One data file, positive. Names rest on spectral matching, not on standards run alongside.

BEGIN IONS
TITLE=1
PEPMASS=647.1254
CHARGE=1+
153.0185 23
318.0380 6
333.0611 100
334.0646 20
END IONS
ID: Ion formula C29H27O17+; adduct and structure open. Class: Flavonoids. Retention time: 234 s.
Fragment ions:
- 333.0611 = C16H13O8+
- 153.0185 = C7H5O4+

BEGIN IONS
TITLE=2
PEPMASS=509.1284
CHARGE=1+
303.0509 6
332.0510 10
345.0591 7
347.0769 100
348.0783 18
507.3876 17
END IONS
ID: C23H25O13+; most likely C23H24O13 as [M+H]+. No structure assigned. Class: Flavonoids. Retention time: 256 s.
Fragment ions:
- 347.0769 = C17H15O8+ loss of C6H10O5

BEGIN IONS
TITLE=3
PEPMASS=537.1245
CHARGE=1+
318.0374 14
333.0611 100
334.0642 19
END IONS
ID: C24H25O14+; most likely C24H24O14 as [M+H]+. No structure assigned. Class: Flavonoids. Retention time: 260 s.
Fragment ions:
- 333.0611 = C16H13O8+
- 318.0374 = C15H10O8+•

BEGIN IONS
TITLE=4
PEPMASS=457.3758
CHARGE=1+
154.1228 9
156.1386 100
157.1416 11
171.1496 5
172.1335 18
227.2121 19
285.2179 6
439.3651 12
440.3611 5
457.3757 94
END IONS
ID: C24H49N4O4+; most likely C24H48N4O4 as [M+H]+. No structure assigned. Class: Fatty Acyls. Retention time: 228 s.
Fragment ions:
- 457.3757 = precursor
- 439.3651 = C24H47N4O3+ loss of H2O
- 285.2179 = C15H29N2O3+ loss of C9H20N2O
- 227.2121 = C13H27N2O+
- 172.1335 = C9H18NO2+
- 171.1496 = C9H19N2O+
- 156.1386 = C9H18NO+
- 154.1228 = C9H16NO+

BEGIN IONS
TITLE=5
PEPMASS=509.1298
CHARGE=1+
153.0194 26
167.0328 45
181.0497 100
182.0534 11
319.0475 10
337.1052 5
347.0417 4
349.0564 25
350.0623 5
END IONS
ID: Ion formula C23H25O13+; adduct and structure open. Retention time: 207 s.
Ranked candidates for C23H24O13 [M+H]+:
- COc1cc(C(=O)OCC2OC3c4c(cc(O)c(OC)c4O)C(=O)OC3C(O)C2O)cc(OC)c1O (19%)
- other (81%)
Fragment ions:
- 181.0497 = C9H9O4+
- 167.0328 = C8H7O4+

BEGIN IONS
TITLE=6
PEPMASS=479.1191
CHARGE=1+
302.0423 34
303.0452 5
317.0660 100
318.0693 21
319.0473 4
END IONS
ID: Ion formula C22H23O12+; adduct and structure open. Class: Flavonoids. Retention time: 244 s.
Fragment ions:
- 317.0660 = C16H13O7+ loss of C6H10O5
- 302.0423 = C15H10O7+•

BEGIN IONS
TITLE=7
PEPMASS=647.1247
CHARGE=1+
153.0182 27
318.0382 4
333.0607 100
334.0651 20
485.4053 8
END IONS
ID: C29H27O17+; most likely C29H26O17 as [M+H]+. No structure assigned. Class: Flavonoids. Retention time: 236 s.
Fragment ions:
- 333.0607 = C16H13O8+
- 153.0182 = C7H5O4+

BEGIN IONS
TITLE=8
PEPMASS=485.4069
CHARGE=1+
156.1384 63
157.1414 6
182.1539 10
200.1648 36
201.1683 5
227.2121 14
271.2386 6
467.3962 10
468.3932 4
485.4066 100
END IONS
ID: C26H53N4O4+; most likely C26H52N4O4 as [M+H]+. No structure assigned. Class: Fatty Acyls. Retention time: 250 s.
Fragment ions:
- 485.4066 = precursor
- 467.3962 = C26H51N4O3+ loss of H2O
- 271.2386 = C15H31N2O2+
- 227.2121 = C13H27N2O+
- 200.1648 = C11H22NO2+
- 182.1539 = C11H20NO+
- 156.1384 = C9H18NO+

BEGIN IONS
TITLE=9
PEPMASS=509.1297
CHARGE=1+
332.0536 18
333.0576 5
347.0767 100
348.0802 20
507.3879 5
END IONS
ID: C23H25O13+; most likely C23H24O13 as [M+H]+. No structure assigned. Class: Flavonoids. Retention time: 251 s.
Fragment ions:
- 347.0767 = C17H15O8+ loss of C6H10O5

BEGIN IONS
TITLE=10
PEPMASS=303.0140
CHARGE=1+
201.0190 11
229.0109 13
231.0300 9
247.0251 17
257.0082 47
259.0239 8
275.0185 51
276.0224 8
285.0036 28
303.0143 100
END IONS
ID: [M+H]+, C14H6O8, O=c1oc2c(O)c(O)cc3c(=O)oc4c(O)c(O)cc1c4c23, Ellagic acid [level 2]. Class: Phenylpropanoids and polyketides > Tannins. Retention time: 224 s.
Fragment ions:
- 303.0143 = precursor
- 275.0185 = C13H7O7+ loss of CO
- 259.0239 = C13H7O6+ loss of CO2

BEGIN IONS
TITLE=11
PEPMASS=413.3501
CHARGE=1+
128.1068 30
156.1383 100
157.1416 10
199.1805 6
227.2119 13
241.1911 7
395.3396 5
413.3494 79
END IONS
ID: C22H45N4O3+; most likely C22H44N4O3 as [M+H]+. No structure assigned. Class: Fatty Acyls. Retention time: 240 s.
Fragment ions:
- 413.3494 = precursor
- 241.1911 = C13H25N2O2+ loss of C9H20N2O
- 227.2119 = C13H27N2O+ loss of C9H18N2O2
- 199.1805 = C11H23N2O+
- 156.1383 = C9H18NO+
- 128.1068 = C7H14NO+

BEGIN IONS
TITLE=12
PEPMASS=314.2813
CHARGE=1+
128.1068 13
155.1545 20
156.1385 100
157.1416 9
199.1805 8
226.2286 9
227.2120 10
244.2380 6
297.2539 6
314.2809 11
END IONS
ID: C17H36N3O2+; most likely C17H35N3O2 as [M+H]+. No structure assigned. Retention time: 239 s.
Fragment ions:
- 314.2809 = precursor
- 297.2539 = C17H33N2O2+ loss of NH3
- 244.2380 = C13H30N3O+ loss of C4H6O
- 227.2120 = C13H27N2O+ loss of C4H9NO
- 199.1805 = C11H23N2O+ loss of C6H13NO
- 156.1385 = C9H18NO+ loss of C8H18N2O
- 155.1545 = C9H19N2+ loss of C8H17NO2
- 128.1068 = C7H14NO+ loss of C10H22N2O

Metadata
Source given for the study: food metagenome
Instrument: maXis
Material: marigold
Method: dilution 1x
Title: GFOP - subsets - Qemistree
Accession: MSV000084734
